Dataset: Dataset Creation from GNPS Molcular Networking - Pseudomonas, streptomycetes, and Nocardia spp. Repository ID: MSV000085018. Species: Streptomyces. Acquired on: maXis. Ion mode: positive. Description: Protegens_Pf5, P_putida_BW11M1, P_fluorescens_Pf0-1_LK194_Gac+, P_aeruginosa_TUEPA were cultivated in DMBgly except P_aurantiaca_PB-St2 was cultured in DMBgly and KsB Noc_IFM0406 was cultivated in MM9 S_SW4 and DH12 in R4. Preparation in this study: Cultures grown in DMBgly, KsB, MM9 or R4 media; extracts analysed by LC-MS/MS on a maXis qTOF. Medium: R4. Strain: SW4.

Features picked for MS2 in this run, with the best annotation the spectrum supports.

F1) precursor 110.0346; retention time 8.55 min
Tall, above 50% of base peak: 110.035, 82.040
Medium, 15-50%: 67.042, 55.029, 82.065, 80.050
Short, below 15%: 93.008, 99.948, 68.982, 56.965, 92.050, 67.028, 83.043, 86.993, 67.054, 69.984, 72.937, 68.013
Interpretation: C4H4N3O+; most likely C4H3N3O as [M+H]+. No structure assigned.
Peak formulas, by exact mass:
- 55.029 = C2H3N2+ loss of C2HNO
- 67.028 = C3H3N2+ loss of HNCO
- 68.013 = C3H2NO+ loss of CH2N2
- 82.040 = C3H4N3+ loss of CO
- 93.008 = C4HN2O+ loss of NH3
- 110.035 = C4H4N3O+ (precursor)

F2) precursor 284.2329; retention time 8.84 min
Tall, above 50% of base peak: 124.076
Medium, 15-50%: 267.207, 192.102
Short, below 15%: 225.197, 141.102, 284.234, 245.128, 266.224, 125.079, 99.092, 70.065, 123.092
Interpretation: C15H30N3O2+; most likely C15H29N3O2 as [M+H]+. No structure assigned.
Peak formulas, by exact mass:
- 70.065 = C4H8N+
- 99.092 = C5H11N2+
- 123.092 = C7H11N2+
- 124.076 = C7H10NO+
- 141.102 = C7H13N2O+
- 225.197 = C13H25N2O+ loss of C2H5NO
- 266.224 = C15H28N3O+ loss of H2O
- 267.207 = C15H27N2O2+ loss of NH3
- 284.234 = C15H30N3O2+ (precursor)

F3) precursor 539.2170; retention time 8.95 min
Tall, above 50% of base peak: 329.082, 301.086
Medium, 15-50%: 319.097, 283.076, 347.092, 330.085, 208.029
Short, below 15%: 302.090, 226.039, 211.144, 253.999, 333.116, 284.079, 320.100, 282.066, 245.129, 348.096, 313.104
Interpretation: No confident match or formula.

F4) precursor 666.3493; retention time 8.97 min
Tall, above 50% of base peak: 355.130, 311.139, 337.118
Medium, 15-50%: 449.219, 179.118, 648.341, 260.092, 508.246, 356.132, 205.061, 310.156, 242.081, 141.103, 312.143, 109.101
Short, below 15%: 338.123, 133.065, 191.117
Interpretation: Best formula C38H46F3N3O4 as [M+H]+; not identified further.
Peak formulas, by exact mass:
- 109.101 = C8H13+
- 133.065 = C9H9O+
- 141.103 = C7H13N2O+
- 179.118 = C10H15N2O+
- 191.117 = C11H15N2O+
- 242.081 = C14H12NO3+
- 260.092 = C14H14NO4+
- 311.139 = C18H19N2O3+
- 337.118 = C19H17N2O4+
- 449.219 = C25H30F3NO3+•
- 508.246 = C31H33F3NO2+
- 648.341 = C38H45F3N3O3+ loss of H2O

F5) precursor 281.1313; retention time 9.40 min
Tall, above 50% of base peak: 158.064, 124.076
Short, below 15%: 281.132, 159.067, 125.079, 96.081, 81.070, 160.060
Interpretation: Tentative composition C14H21N2O2S+.
Peak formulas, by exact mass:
- 81.070 = C6H9+
- 96.081 = C6H10N+
- 124.076 = C7H10NO+
- 158.064 = C7H12NOS+
- 281.132 = C14H21N2O2S+ (precursor)

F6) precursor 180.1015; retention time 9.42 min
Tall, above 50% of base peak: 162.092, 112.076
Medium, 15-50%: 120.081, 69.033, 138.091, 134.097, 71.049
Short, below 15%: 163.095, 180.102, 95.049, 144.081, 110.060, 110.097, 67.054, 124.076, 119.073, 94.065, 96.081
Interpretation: The ion is C10H14NO2+.
Peak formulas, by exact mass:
- 67.054 = C5H7+
- 69.033 = C4H5O+
- 71.049 = C4H7O+
- 94.065 = C6H8N+ loss of C4H6O2
- 95.049 = C6H7O+ loss of C4H7NO
- 96.081 = C6H10N+ loss of C4H4O2
- 110.060 = C6H8NO+ loss of C4H6O
- 110.097 = C7H12N+ loss of C3H2O2
- 112.076 = C6H10NO+ loss of C4H4O
- 120.081 = C8H10N+ loss of C2H4O2
- 124.076 = C7H10NO+ loss of C3H4O
- 134.097 = C9H12N+ loss of CH2O2
- 138.091 = C8H12NO+ loss of C2H2O
- 144.081 = C10H10N+ loss of 2 H2O
- 162.092 = C10H12NO+ loss of H2O
- 180.102 = C10H14NO2+ (precursor)

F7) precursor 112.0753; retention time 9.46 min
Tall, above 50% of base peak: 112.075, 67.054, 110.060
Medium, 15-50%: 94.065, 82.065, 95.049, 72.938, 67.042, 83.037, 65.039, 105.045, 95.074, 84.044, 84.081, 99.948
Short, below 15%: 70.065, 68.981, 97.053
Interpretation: The ion is C6H10NO+.
Peak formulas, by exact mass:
- 65.039 = C5H5+ loss of CH5NO
- 67.054 = C5H7+ loss of CH3NO
- 70.065 = C4H8N+ loss of C2H2O
- 82.065 = C5H8N+ loss of CH2O
- 84.044 = C4H6NO+ loss of C2H4
- 84.081 = C5H10N+ loss of CO
- 94.065 = C6H8N+ loss of H2O
- 95.049 = C6H7O+ loss of NH3
- 112.075 = C6H10NO+ (precursor)

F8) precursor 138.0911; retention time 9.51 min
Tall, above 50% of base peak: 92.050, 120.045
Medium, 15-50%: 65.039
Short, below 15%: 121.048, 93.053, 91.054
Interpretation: The ion is C8H12NO+.
Peak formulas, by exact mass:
- 65.039 = C5H5+ loss of C3H7NO
- 91.054 = C7H7+ loss of CH5NO
- 92.050 = C6H6N+ loss of C2H6O
